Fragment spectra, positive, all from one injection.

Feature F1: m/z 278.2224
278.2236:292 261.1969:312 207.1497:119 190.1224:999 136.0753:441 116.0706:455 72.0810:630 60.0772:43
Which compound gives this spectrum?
Fragment formulas: 190.1224 C12H16NO+, 72.0810 C4H10N+. Ion C16H28N3O+, likely [M+H]+ of C16H27N3O; structure open. Observed at 0.7 min.
Possible structures for C16H27N3O [M+H]+ (probability): NCCCCNCCCNC(=O)CCc1ccccc1 (in silico) 14%; CCc1ccc(C(=O)NCCCNCCCCN)cc1 (in silico) 5%; NCCCNCCCCNC(=O)CCc1ccccc1 (in silico) 3%; something else 78%

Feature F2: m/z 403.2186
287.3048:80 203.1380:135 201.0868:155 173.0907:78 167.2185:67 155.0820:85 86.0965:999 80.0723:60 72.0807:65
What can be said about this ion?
Peaks explained: 203.1380 C9H19N2O3+, 201.0868 C8H13N2O4+, 155.0820 C7H11N2O2+, 86.0965 C5H12N+, 72.0807 C4H10N+. Ion C17H31N4O7+, likely [M+H]+ of C17H30N4O7; structure open. Observed at 0.9 min.

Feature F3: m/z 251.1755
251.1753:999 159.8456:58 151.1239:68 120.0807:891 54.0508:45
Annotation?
Peaks explained: 151.1239 C9H15N2+, 120.0807 C8H10N+. The ion is C14H23N2O2+. Observed at 2.1 min.
Possible structures for C14H22N2O2 [M+H]+ (probability): CN(Cc1cccc(CN)c1)C(=O)OC(C)(C)C 23%; N-(2-hydroxy-3-methylbutyl)-2-(N-methylanilino)acetamide, CC(C)C(O)CNC(=O)CN(C)c1ccccc1 3%; something else 74%

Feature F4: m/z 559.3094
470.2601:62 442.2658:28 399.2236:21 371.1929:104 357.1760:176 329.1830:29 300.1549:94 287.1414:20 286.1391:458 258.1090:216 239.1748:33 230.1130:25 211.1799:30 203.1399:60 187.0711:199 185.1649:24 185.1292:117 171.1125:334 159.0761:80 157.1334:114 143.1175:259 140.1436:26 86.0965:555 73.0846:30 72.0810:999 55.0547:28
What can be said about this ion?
Fragment formulas: 286.1391 C12H20N3O5+, 258.1090 C10H16N3O5+, 171.1125 C8H15N2O2+, 143.1175 C7H15N2O+, 86.0965 C5H12N+, 72.0810 C4H10N+. Ion C24H43N6O9+, likely [M+H]+ of C24H42N6O9; structure open. Observed at 2.2 min.

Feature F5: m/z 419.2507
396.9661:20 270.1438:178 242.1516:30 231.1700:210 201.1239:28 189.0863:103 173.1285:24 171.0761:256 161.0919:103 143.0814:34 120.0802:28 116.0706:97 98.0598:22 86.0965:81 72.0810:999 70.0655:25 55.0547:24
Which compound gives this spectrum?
Fragments: 231.1700 C11H23N2O3+, 171.0761 C7H11N2O3+, 72.0810 C4H10N+. Ion C18H35N4O7+, likely [M+H]+ of C18H34N4O7; structure open. Likely class: Carboxylic acids and derivatives. Observed at 2.3 min.
Possible structures for C18H34N4O7 [M+H]+ (probability): CC(C)CC(NC(=O)C(NC(=O)C(NC(=O)C(N)CO)C(C)O)C(C)C)C(=O)O 22%; CCC(C)C(NC(=O)C(NC(=O)C(NC(=O)C(N)CO)C(C)O)C(C)C)C(=O)O (in silico) 3%; something else 75%

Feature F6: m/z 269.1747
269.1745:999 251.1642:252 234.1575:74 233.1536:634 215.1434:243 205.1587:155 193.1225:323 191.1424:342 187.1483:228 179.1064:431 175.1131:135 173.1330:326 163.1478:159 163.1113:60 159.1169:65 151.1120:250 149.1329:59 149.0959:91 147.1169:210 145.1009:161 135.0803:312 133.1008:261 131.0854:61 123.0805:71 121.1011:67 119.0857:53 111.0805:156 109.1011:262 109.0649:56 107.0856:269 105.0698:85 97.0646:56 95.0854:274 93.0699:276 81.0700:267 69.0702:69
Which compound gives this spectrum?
Main product ions: 233.1536 C15H21O2+, 191.1424 C13H19O+, 179.1064 C11H15O2+. Ion C15H25O4+, likely [M+H]+ of C15H24O4; structure open. Observed at 2.3 min.
Possible structures for C15H24O4 [M+H]+ (probability): Deoxydihydro-artemisinin, CC1CCC2C(C)C(O)OC3OC4(C)CCC1C32O4 10%; CC1CCC2C(C)COC3OC4(C)CCC1C32OO4 3%; something else 87%

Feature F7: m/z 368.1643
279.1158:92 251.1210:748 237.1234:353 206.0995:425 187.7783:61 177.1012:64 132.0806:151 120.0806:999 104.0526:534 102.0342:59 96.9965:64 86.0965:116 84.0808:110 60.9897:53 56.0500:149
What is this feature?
Main product ions: 251.1210 C13H19N2OS+, 206.0995 C12H16NS+, 120.0806 C8H10N+, 104.0526 C4H10NS+. Ion C17H26N3O4S+, likely [M+H]+ of C17H25N3O4S; structure open. Observed at 2.4 min.
Possible structures for C17H25N3O4S [M+H]+ (probability): Met-Phe-Ala, CSCCC(N)C(=O)NC(Cc1ccccc1)C(=O)NC(C)C(=O)O 47%; something else 53%

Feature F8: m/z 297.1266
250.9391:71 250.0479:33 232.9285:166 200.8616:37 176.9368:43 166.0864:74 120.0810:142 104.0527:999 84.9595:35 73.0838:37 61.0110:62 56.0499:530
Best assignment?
Characteristic ions: 120.0810 phenylalanine immonium. Level 3: C14H20N2O3S | [M+H]+ | H-Met-Phe-OH or isomer | CSCCC(N)C(=O)NC(Cc1ccccc1)C(=O)O. Observed at 2.5 min.

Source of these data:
Species: Rattus norvegicus
MS platform: Q Exactive
Preparation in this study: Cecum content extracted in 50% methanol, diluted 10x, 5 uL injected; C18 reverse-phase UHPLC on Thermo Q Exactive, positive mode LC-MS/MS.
Run details: setting: site NY; material: cecum; method: C18 reverse phase, positive mode, Q Exactive; extract: 50% MeOH
Study: CMI - SEED - Cecum Metabolomics
Accession: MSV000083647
